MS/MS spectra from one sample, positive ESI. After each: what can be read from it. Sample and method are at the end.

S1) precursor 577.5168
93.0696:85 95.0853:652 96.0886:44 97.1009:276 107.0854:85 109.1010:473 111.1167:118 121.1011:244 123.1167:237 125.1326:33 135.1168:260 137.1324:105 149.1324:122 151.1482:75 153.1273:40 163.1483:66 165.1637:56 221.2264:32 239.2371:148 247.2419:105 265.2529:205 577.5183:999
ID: Ion formula C37H69O4+; adduct and structure open. Retention time: 27.7 min.
Annotated peaks: m/z 93.0696 C7H9+ | m/z 95.0853 C7H11+ | m/z 97.1009 C7H13+ | m/z 107.0854 C8H11+ | m/z 109.1010 C8H13+ | m/z 111.1167 C8H15+ | m/z 121.1011 C9H13+ | m/z 123.1167 C9H15+ | m/z 125.1326 C9H17+ | m/z 135.1168 C10H15+ | m/z 137.1324 C10H17+ | m/z 149.1324 C11H17+ | m/z 151.1482 C11H19+ | m/z 153.1273 C10H17O+ | m/z 163.1483 C12H19+ | m/z 165.1637 C12H21+ | m/z 221.2264 C16H29+ | m/z 239.2371 C16H31O+ | m/z 247.2419 C18H31+ | m/z 265.2529 C18H33O+ | m/z 577.5183 C37H69O4+ precursor

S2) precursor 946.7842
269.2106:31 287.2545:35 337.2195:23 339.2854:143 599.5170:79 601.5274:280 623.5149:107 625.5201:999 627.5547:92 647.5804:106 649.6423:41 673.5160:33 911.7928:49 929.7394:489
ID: Ion formula C61H104NO6+; adduct and structure open. Retention time: 27.0 min.
Annotated peaks: m/z 599.5170 C43H67O+ | m/z 625.5201 C41H69O4+ | m/z 627.5547 C38H75O6+

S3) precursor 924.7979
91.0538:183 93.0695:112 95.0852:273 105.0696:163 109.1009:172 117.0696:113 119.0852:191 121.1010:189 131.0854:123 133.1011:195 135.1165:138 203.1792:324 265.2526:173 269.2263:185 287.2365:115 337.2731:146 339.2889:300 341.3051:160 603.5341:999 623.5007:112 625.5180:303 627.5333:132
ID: triacylglycerol; TG 56:6; C59H102O6; [M+NH4]+. Retention time: 27.6 min.
Annotated peaks: m/z 91.0538 C7H7+ | m/z 93.0695 C7H9+ | m/z 95.0852 C7H11+ | m/z 105.0696 C8H9+ | m/z 109.1009 C8H13+ | m/z 117.0696 C9H9+ | m/z 119.0852 C9H11+ | m/z 121.1010 C9H13+ | m/z 131.0854 C10H11+ | m/z 133.1011 C10H13+ | m/z 135.1165 C10H15+ | m/z 203.1792 C15H23+ | m/z 265.2526 C18H33O+ | m/z 269.2263 C20H29+ | m/z 287.2365 C20H31O+ | m/z 337.2731 C21H37O3+ | m/z 339.2889 C21H39O3+ | m/z 341.3051 C21H41O3+ | m/z 603.5341 C39H71O4+ | m/z 623.5007 C41H67O4+ | m/z 625.5180 C41H69O4+ | m/z 627.5333 C41H71O4+

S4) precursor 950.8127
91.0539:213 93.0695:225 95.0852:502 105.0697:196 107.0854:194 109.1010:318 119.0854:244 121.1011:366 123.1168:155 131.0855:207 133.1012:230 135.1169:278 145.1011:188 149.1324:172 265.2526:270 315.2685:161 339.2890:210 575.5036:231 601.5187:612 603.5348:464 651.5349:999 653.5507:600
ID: Level 3: TG 58:7 | C61H104O6 | [M+NH4]+. Retention time: 27.5 min.
Annotated peaks: m/z 91.0539 C7H7+ | m/z 93.0695 C7H9+ | m/z 95.0852 C7H11+ | m/z 105.0697 C8H9+ | m/z 107.0854 C8H11+ | m/z 109.1010 C8H13+ | m/z 119.0854 C9H11+ | m/z 121.1011 C9H13+ | m/z 123.1168 C9H15+ | m/z 131.0855 C10H11+ | m/z 133.1012 C10H13+ | m/z 135.1169 C10H15+ | m/z 145.1011 C11H13+ | m/z 149.1324 C11H17+ | m/z 265.2526 C18H33O+ | m/z 315.2685 C22H35O+ | m/z 339.2890 C21H39O3+ | m/z 575.5036 C37H67O4+ | m/z 601.5187 C39H69O4+ | m/z 603.5348 C39H71O4+ | m/z 651.5349 C43H71O4+ | m/z 653.5507 C43H73O4+

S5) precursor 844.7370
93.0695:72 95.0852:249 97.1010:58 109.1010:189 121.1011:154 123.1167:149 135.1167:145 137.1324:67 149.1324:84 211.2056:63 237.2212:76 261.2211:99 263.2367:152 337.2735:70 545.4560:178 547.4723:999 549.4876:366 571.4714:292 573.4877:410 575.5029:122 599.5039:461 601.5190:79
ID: Lipid: TG 50:4 (C53H94O6, [M+NH4]+). Retention time: 26.8 min.
Annotated peaks: m/z 93.0695 C7H9+ | m/z 95.0852 C7H11+ | m/z 97.1010 C7H13+ | m/z 109.1010 C8H13+ | m/z 121.1011 C9H13+ | m/z 123.1167 C9H15+ | m/z 135.1167 C10H15+ | m/z 137.1324 C10H17+ | m/z 149.1324 C11H17+ | m/z 211.2056 C14H27O+ | m/z 237.2212 C16H29O+ | m/z 261.2211 C18H29O+ | m/z 263.2367 C18H31O+ | m/z 337.2735 C21H37O3+ | m/z 545.4560 C35H61O4+ | m/z 547.4723 C35H63O4+ | m/z 549.4876 C35H65O4+ | m/z 571.4714 C37H63O4+ | m/z 573.4877 C37H65O4+ | m/z 575.5029 C37H67O4+ | m/z 599.5039 C39H67O4+ | m/z 601.5190 C39H69O4+

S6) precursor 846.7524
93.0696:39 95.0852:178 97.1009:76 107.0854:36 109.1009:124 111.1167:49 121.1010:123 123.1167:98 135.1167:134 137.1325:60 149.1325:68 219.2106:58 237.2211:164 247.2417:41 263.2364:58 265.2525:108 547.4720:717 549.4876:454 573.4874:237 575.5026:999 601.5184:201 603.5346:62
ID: Level 3: TG 50:3 | C53H96O6 | [M+NH4]+. Retention time: 27.1 min.
Annotated peaks: m/z 95.0852 C7H11+ | m/z 97.1009 C7H13+ | m/z 109.1009 C8H13+ | m/z 111.1167 C8H15+ | m/z 121.1010 C9H13+ | m/z 123.1167 C9H15+ | m/z 135.1167 C10H15+ | m/z 137.1325 C10H17+ | m/z 149.1325 C11H17+ | m/z 219.2106 C16H27+ | m/z 237.2211 C16H29O+ | m/z 247.2417 C18H31+ | m/z 263.2364 C18H31O+ | m/z 265.2525 C18H33O+ | m/z 547.4720 C35H63O4+ | m/z 549.4876 C35H65O4+ | m/z 573.4874 C37H65O4+ | m/z 575.5026 C37H67O4+ | m/z 601.5184 C39H69O4+ | m/z 603.5346 C39H71O4+

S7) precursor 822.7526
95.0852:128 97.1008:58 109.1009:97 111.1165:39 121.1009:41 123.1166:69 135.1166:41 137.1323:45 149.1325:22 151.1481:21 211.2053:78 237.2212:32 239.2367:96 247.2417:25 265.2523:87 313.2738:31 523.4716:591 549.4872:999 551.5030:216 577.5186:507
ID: Lipid: TG 48:1 (C51H96O6, [M+NH4]+). Retention time: 27.6 min.
Annotated peaks: m/z 95.0852 C7H11+ | m/z 97.1008 C7H13+ | m/z 109.1009 C8H13+ | m/z 121.1009 C9H13+ | m/z 123.1166 C9H15+ | m/z 135.1166 C10H15+ | m/z 137.1323 C10H17+ | m/z 211.2053 C14H27O+ | m/z 239.2367 C16H31O+ | m/z 265.2523 C18H33O+ | m/z 523.4716 C33H63O4+ | m/z 549.4872 C35H65O4+ | m/z 551.5030 C35H67O4+ | m/z 577.5186 C37H69O4+

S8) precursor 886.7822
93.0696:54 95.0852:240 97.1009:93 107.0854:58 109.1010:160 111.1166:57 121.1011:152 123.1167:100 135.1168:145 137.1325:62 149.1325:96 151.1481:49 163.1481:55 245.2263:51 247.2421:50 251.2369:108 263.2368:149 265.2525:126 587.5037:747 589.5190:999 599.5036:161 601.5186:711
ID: Level 3: TG 53:4 | C56H100O6 | [M+NH4]+. Retention time: 27.4 min.
Annotated peaks: m/z 93.0696 C7H9+ | m/z 95.0852 C7H11+ | m/z 97.1009 C7H13+ | m/z 107.0854 C8H11+ | m/z 109.1010 C8H13+ | m/z 111.1166 C8H15+ | m/z 121.1011 C9H13+ | m/z 123.1167 C9H15+ | m/z 135.1168 C10H15+ | m/z 137.1325 C10H17+ | m/z 149.1325 C11H17+ | m/z 151.1481 C11H19+ | m/z 163.1481 C12H19+ | m/z 245.2263 C18H29+ | m/z 247.2421 C18H31+ | m/z 251.2369 C17H31O+ | m/z 263.2368 C18H31O+ | m/z 265.2525 C18H33O+ | m/z 587.5037 C38H67O4+ | m/z 589.5190 C38H69O4+ | m/z 599.5036 C39H67O4+ | m/z 601.5186 C39H69O4+

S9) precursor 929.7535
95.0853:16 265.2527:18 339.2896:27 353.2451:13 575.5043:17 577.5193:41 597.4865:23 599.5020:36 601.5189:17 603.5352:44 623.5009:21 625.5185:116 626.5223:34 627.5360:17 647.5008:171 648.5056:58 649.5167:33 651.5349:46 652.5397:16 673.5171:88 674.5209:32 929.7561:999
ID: Ion C59H102NaO6+, likely [M+Na]+ of C59H102O6; structure open. Retention time: 27.5 min.
Annotated peaks: m/z 95.0853 C7H11+ | m/z 265.2527 C18H33O+ | m/z 339.2896 C21H39O3+ | m/z 353.2451 C22H34NaO2+ | m/z 575.5043 C37H67O4+ | m/z 577.5193 C37H69O4+ | m/z 601.5189 C39H69O4+ | m/z 603.5352 C39H71O4+ | m/z 627.5360 C41H71O4+ | m/z 651.5349 C43H71O4+ | m/z 673.5171 C43H70NaO4+ | m/z 929.7561 C59H102NaO6+ precursor

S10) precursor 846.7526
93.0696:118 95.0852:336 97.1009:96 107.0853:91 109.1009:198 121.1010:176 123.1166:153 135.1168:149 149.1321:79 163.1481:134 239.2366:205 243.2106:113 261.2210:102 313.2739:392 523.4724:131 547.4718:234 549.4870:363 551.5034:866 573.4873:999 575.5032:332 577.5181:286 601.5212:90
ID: Level 3: TG 50:3 | C53H96O6 | [M+NH4]+. Retention time: 27.5 min.
Annotated peaks: m/z 93.0696 C7H9+ | m/z 95.0852 C7H11+ | m/z 97.1009 C7H13+ | m/z 107.0853 C8H11+ | m/z 109.1009 C8H13+ | m/z 121.1010 C9H13+ | m/z 123.1166 C9H15+ | m/z 135.1168 C10H15+ | m/z 149.1321 C11H17+ | m/z 163.1481 C12H19+ | m/z 239.2366 C16H31O+ | m/z 243.2106 C18H27+ | m/z 261.2210 C18H29O+ | m/z 313.2739 C19H37O3+ | m/z 523.4724 C33H63O4+ | m/z 547.4718 C35H63O4+ | m/z 549.4870 C35H65O4+ | m/z 551.5034 C35H67O4+ | m/z 573.4873 C37H65O4+ | m/z 575.5032 C37H67O4+ | m/z 577.5181 C37H69O4+

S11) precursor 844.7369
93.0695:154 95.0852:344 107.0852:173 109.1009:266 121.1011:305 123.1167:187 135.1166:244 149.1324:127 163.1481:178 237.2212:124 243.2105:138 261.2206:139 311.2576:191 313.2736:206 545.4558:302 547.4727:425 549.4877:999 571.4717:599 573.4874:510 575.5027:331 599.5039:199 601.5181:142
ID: [M+NH4]+ of TG 50:4, C53H94O6 (rule-based lipid annotation). Retention time: 27.0 min.
Annotated peaks: m/z 93.0695 C7H9+ | m/z 95.0852 C7H11+ | m/z 107.0852 C8H11+ | m/z 109.1009 C8H13+ | m/z 121.1011 C9H13+ | m/z 123.1167 C9H15+ | m/z 135.1166 C10H15+ | m/z 149.1324 C11H17+ | m/z 163.1481 C12H19+ | m/z 237.2212 C16H29O+ | m/z 243.2105 C18H27+ | m/z 261.2206 C18H29O+ | m/z 311.2576 C19H35O3+ | m/z 313.2736 C19H37O3+ | m/z 545.4558 C35H61O4+ | m/z 547.4727 C35H63O4+ | m/z 549.4877 C35H65O4+ | m/z 571.4717 C37H63O4+ | m/z 573.4874 C37H65O4+ | m/z 575.5027 C37H67O4+ | m/z 599.5039 C39H67O4+ | m/z 601.5181 C39H69O4+

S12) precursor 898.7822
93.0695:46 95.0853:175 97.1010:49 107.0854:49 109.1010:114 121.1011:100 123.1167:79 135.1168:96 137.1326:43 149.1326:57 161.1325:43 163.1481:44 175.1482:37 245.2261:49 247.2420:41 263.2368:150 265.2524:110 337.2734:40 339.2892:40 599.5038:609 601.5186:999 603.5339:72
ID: Lipid: TG 54:5 (C57H100O6, [M+NH4]+). Retention time: 27.3 min.
Annotated peaks: m/z 93.0695 C7H9+ | m/z 95.0853 C7H11+ | m/z 97.1010 C7H13+ | m/z 107.0854 C8H11+ | m/z 109.1010 C8H13+ | m/z 121.1011 C9H13+ | m/z 123.1167 C9H15+ | m/z 135.1168 C10H15+ | m/z 137.1326 C10H17+ | m/z 149.1326 C11H17+ | m/z 161.1325 C12H17+ | m/z 163.1481 C12H19+ | m/z 245.2261 C18H29+ | m/z 247.2420 C18H31+ | m/z 263.2368 C18H31O+ | m/z 265.2524 C18H33O+ | m/z 599.5038 C39H67O4+ | m/z 601.5186 C39H69O4+ | m/z 603.5339 C39H71O4+

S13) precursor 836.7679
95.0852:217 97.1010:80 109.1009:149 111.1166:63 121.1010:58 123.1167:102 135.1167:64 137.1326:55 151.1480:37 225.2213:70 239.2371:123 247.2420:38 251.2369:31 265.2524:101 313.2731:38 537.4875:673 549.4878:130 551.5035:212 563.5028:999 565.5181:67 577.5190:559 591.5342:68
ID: Level 3: TG 49:1 | C52H98O6 | [M+NH4]+. Retention time: 27.9 min.
Annotated peaks: m/z 95.0852 C7H11+ | m/z 97.1010 C7H13+ | m/z 109.1009 C8H13+ | m/z 111.1166 C8H15+ | m/z 121.1010 C9H13+ | m/z 123.1167 C9H15+ | m/z 135.1167 C10H15+ | m/z 137.1326 C10H17+ | m/z 225.2213 C15H29O+ | m/z 239.2371 C16H31O+ | m/z 265.2524 C18H33O+ | m/z 537.4875 C34H65O4+ | m/z 549.4878 C35H65O4+ | m/z 551.5035 C35H67O4+ | m/z 563.5028 C36H67O4+ | m/z 565.5181 C36H69O4+ | m/z 577.5190 C37H69O4+ | m/z 591.5342 C38H71O4+

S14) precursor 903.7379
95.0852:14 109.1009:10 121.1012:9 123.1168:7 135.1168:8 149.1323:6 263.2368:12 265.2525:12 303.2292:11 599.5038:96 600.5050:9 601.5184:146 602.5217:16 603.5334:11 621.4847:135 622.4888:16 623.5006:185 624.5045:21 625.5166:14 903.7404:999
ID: Ion C57H100NaO6+, likely [M+Na]+ of C57H100O6; structure open. Class: Glycerolipids. Retention time: 27.3 min.
Annotated peaks: m/z 95.0852 C7H11+ | m/z 109.1009 C8H13+ | m/z 121.1012 C9H13+ | m/z 135.1168 C10H15+ | m/z 263.2368 C18H31O+ | m/z 265.2525 C18H33O+ | m/z 303.2292 C18H32NaO2+ | m/z 599.5038 C39H67O4+ | m/z 621.4847 C39H66NaO4+ | m/z 903.7404 C57H100NaO6+ precursor

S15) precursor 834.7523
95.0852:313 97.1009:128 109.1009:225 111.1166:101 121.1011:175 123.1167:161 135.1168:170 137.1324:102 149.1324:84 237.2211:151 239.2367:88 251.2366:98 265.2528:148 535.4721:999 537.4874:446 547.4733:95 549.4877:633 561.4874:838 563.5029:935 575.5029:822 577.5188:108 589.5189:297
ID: Lipid: TG 49:2 (C52H96O6, [M+NH4]+). Only the total of carbons and double bonds is known. Retention time: 27.4 min.
Annotated peaks: m/z 95.0852 C7H11+ | m/z 97.1009 C7H13+ | m/z 109.1009 C8H13+ | m/z 111.1166 C8H15+ | m/z 121.1011 C9H13+ | m/z 123.1167 C9H15+ | m/z 135.1168 C10H15+ | m/z 137.1324 C10H17+ | m/z 149.1324 C11H17+ | m/z 237.2211 C16H29O+ | m/z 239.2367 C16H31O+ | m/z 251.2366 C17H31O+ | m/z 265.2528 C18H33O+ | m/z 535.4721 C34H63O4+ | m/z 537.4874 C34H65O4+ | m/z 547.4733 C35H63O4+ | m/z 549.4877 C35H65O4+ | m/z 561.4874 C36H65O4+ | m/z 563.5029 C36H67O4+ | m/z 575.5029 C37H67O4+ | m/z 577.5188 C37H69O4+ | m/z 589.5189 C38H69O4+

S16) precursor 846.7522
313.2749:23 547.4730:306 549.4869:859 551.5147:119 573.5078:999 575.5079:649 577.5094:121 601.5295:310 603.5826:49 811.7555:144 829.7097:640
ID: Ion formula C53H100NO6+; adduct and structure open. Retention time: 27.3 min.
Annotated peaks: m/z 547.4730 C35H63O4+ | m/z 549.4869 C35H65O4+ | m/z 573.5078 C34H69O6+

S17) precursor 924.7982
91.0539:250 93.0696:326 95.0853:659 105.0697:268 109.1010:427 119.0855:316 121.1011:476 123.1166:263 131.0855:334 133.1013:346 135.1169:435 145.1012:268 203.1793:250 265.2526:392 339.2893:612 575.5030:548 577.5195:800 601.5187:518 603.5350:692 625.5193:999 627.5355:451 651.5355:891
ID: Lipid: TG 56:6 (C59H102O6, [M+NH4]+). Sum composition; the individual chains are not resolved. Retention time: 27.5 min.
Annotated peaks: m/z 91.0539 C7H7+ | m/z 93.0696 C7H9+ | m/z 95.0853 C7H11+ | m/z 105.0697 C8H9+ | m/z 109.1010 C8H13+ | m/z 119.0855 C9H11+ | m/z 121.1011 C9H13+ | m/z 123.1166 C9H15+ | m/z 131.0855 C10H11+ | m/z 133.1013 C10H13+ | m/z 135.1169 C10H15+ | m/z 145.1012 C11H13+ | m/z 203.1793 C15H23+ | m/z 265.2526 C18H33O+ | m/z 339.2893 C21H39O3+ | m/z 575.5030 C37H67O4+ | m/z 577.5195 C37H69O4+ | m/z 601.5187 C39H69O4+ | m/z 603.5350 C39H71O4+ | m/z 625.5193 C41H69O4+ | m/z 627.5355 C41H71O4+ | m/z 651.5355 C43H71O4+

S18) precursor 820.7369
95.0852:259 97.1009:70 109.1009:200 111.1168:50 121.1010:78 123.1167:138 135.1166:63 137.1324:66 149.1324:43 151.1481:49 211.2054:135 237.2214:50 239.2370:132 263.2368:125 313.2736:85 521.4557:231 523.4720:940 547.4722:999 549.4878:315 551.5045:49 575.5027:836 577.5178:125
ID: [M+NH4]+ of TG 48:2, C51H94O6 (rule-based lipid annotation). Sum composition; the individual chains are not resolved. Retention time: 27.3 min.
Annotated peaks: m/z 95.0852 C7H11+ | m/z 97.1009 C7H13+ | m/z 109.1009 C8H13+ | m/z 111.1168 C8H15+ | m/z 121.1010 C9H13+ | m/z 123.1167 C9H15+ | m/z 135.1166 C10H15+ | m/z 137.1324 C10H17+ | m/z 149.1324 C11H17+ | m/z 151.1481 C11H19+ | m/z 211.2054 C14H27O+ | m/z 237.2214 C16H29O+ | m/z 239.2370 C16H31O+ | m/z 263.2368 C18H31O+ | m/z 313.2736 C19H37O3+ | m/z 521.4557 C33H61O4+ | m/z 523.4720 C33H63O4+ | m/z 547.4722 C35H63O4+ | m/z 549.4878 C35H65O4+ | m/z 551.5045 C35H67O4+ | m/z 575.5027 C37H67O4+ | m/z 577.5178 C37H69O4+

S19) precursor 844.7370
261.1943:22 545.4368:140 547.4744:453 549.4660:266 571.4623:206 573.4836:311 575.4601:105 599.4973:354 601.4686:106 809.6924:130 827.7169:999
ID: Level 3: TG 50:4 | C53H94O6 | [M+NH4]+. Retention time: 26.8 min.
Annotated peaks: m/z 601.4686 C37H63NO5+•

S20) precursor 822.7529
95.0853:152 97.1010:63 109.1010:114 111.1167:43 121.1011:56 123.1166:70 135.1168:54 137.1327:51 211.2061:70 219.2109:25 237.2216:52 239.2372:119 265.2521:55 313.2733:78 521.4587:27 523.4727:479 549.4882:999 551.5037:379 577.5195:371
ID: Lipid: TG 48:1 (C51H96O6, [M+NH4]+). Sum composition; the individual chains are not resolved. Retention time: 27.8 min.
Annotated peaks: m/z 95.0853 C7H11+ | m/z 97.1010 C7H13+ | m/z 109.1010 C8H13+ | m/z 111.1167 C8H15+ | m/z 121.1011 C9H13+ | m/z 123.1166 C9H15+ | m/z 135.1168 C10H15+ | m/z 137.1327 C10H17+ | m/z 211.2061 C14H27O+ | m/z 237.2216 C16H29O+ | m/z 239.2372 C16H31O+ | m/z 265.2521 C18H33O+ | m/z 313.2733 C19H37O3+ | m/z 523.4727 C33H63O4+ | m/z 549.4882 C35H65O4+ | m/z 551.5037 C35H67O4+ | m/z 577.5195 C37H69O4+

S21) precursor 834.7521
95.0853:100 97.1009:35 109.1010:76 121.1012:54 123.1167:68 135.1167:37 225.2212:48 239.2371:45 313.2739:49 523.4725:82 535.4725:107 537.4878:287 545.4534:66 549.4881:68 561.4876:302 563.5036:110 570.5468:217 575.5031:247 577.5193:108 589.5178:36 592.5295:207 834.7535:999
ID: Ion formula C52H100NO6+; adduct and structure open. Class: Glycerolipids. Retention time: 27.5 min.
Annotated peaks: m/z 95.0853 C7H11+ | m/z 97.1009 C7H13+ | m/z 109.1010 C8H13+ | m/z 121.1012 C9H13+ | m/z 123.1167 C9H15+ | m/z 135.1167 C10H15+ | m/z 225.2212 C15H29O+ | m/z 239.2371 C16H31O+ | m/z 313.2739 C19H37O3+ | m/z 523.4725 C33H63O4+ | m/z 535.4725 C34H63O4+ | m/z 537.4878 C34H65O4+ | m/z 549.4881 C35H65O4+ | m/z 561.4876 C36H65O4+ | m/z 563.5036 C36H67O4+ | m/z 570.5468 C35H72NO4+ | m/z 575.5031 C37H67O4+ | m/z 577.5193 C37H69O4+ | m/z 589.5178 C38H69O4+ | m/z 592.5295 C37H70NO4+ | m/z 834.7535 C52H100NO6+ precursor

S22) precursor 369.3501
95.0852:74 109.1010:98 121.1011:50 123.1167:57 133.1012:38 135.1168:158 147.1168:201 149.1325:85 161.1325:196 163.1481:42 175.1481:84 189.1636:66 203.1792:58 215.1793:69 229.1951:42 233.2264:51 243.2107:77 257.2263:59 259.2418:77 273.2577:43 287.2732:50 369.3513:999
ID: Ion formula C27H45+; adduct and structure open. Class: Steroids and steroid derivatives. Retention time: 27.8 min.
Annotated peaks: m/z 95.0852 C7H11+ | m/z 109.1010 C8H13+ | m/z 121.1011 C9H13+ | m/z 123.1167 C9H15+ | m/z 133.1012 C10H13+ | m/z 135.1168 C10H15+ | m/z 147.1168 C11H15+ | m/z 149.1325 C11H17+ | m/z 161.1325 C12H17+ | m/z 163.1481 C12H19+ | m/z 175.1481 C13H19+ (loss of C14H26) | m/z 189.1636 C14H21+ (loss of C13H24) | m/z 203.1792 C15H23+ (loss of C12H22) | m/z 215.1793 C16H23+ (loss of C11H22) | m/z 229.1951 C17H25+ (loss of C10H20) | m/z 233.2264 C17H29+ (loss of C10H16) | m/z 243.2107 C18H27+ (loss of C9H18) | m/z 257.2263 C19H29+ (loss of C8H16) | m/z 259.2418 C19H31+ (loss of C8H14) | m/z 273.2577 C20H33+ (loss of C7H12) | m/z 287.2732 C21H35+ (loss of C6H10) | m/z 369.3513 C27H45+ precursor

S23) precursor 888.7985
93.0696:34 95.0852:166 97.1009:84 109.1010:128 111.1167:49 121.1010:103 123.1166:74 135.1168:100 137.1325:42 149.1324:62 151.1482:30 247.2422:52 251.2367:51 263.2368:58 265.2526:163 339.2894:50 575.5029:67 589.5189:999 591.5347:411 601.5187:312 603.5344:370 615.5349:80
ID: [M+NH4]+ of TG 53:3, C56H102O6 (rule-based lipid annotation). Sum composition; the individual chains are not resolved. Retention time: 27.9 min.
Annotated peaks: m/z 95.0852 C7H11+ | m/z 97.1009 C7H13+ | m/z 109.1010 C8H13+ | m/z 111.1167 C8H15+ | m/z 121.1010 C9H13+ | m/z 123.1166 C9H15+ | m/z 135.1168 C10H15+ | m/z 137.1325 C10H17+ | m/z 149.1324 C11H17+ | m/z 247.2422 C18H31+ | m/z 251.2367 C17H31O+ | m/z 263.2368 C18H31O+ | m/z 265.2526 C18H33O+ | m/z 339.2894 C21H39O3+ | m/z 575.5029 C37H67O4+ | m/z 589.5189 C38H69O4+ | m/z 591.5347 C38H71O4+ | m/z 601.5187 C39H69O4+ | m/z 603.5344 C39H71O4+ | m/z 615.5349 C40H71O4+

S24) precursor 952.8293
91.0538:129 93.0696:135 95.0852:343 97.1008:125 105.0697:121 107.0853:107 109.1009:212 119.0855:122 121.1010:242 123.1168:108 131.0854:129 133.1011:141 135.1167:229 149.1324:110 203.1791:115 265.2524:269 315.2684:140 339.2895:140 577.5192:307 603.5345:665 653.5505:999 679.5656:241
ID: triacylglycerol; TG 58:6; C61H106O6; [M+NH4]+. Retention time: 27.9 min.
Annotated peaks: m/z 91.0538 C7H7+ | m/z 93.0696 C7H9+ | m/z 95.0852 C7H11+ | m/z 97.1008 C7H13+ | m/z 105.0697 C8H9+ | m/z 107.0853 C8H11+ | m/z 109.1009 C8H13+ | m/z 119.0855 C9H11+ | m/z 121.1010 C9H13+ | m/z 123.1168 C9H15+ | m/z 131.0854 C10H11+ | m/z 133.1011 C10H13+ | m/z 135.1167 C10H15+ | m/z 149.1324 C11H17+ | m/z 203.1791 C15H23+ | m/z 265.2524 C18H33O+ | m/z 315.2684 C22H35O+ | m/z 339.2895 C21H39O3+ | m/z 577.5192 C37H69O4+ | m/z 603.5345 C39H71O4+ | m/z 653.5505 C43H73O4+ | m/z 679.5656 C45H75O4+

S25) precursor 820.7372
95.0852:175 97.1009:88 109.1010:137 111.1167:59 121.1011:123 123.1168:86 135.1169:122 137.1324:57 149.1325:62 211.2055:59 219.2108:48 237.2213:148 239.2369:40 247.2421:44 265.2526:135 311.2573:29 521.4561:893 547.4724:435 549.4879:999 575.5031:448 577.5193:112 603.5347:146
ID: [M+NH4]+ of TG 48:2, C51H94O6 (rule-based lipid annotation). Retention time: 27.1 min.
Annotated peaks: m/z 95.0852 C7H11+ | m/z 97.1009 C7H13+ | m/z 109.1010 C8H13+ | m/z 111.1167 C8H15+ | m/z 121.1011 C9H13+ | m/z 123.1168 C9H15+ | m/z 135.1169 C10H15+ | m/z 137.1324 C10H17+ | m/z 149.1325 C11H17+ | m/z 211.2055 C14H27O+ | m/z 219.2108 C16H27+ | m/z 237.2213 C16H29O+ | m/z 247.2421 C18H31+ | m/z 265.2526 C18H33O+ | m/z 521.4561 C33H61O4+ | m/z 547.4724 C35H63O4+ | m/z 549.4879 C35H65O4+ | m/z 575.5031 C37H67O4+ | m/z 577.5193 C37H69O4+ | m/z 603.5347 C39H71O4+

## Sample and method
Organism or sample type: Homo sapiens
Acquired on: LTQ Velos ETD
Material: blood plasma
Clinical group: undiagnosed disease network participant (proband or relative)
Method: LC-MS/MS lipidomics positive mode
Project: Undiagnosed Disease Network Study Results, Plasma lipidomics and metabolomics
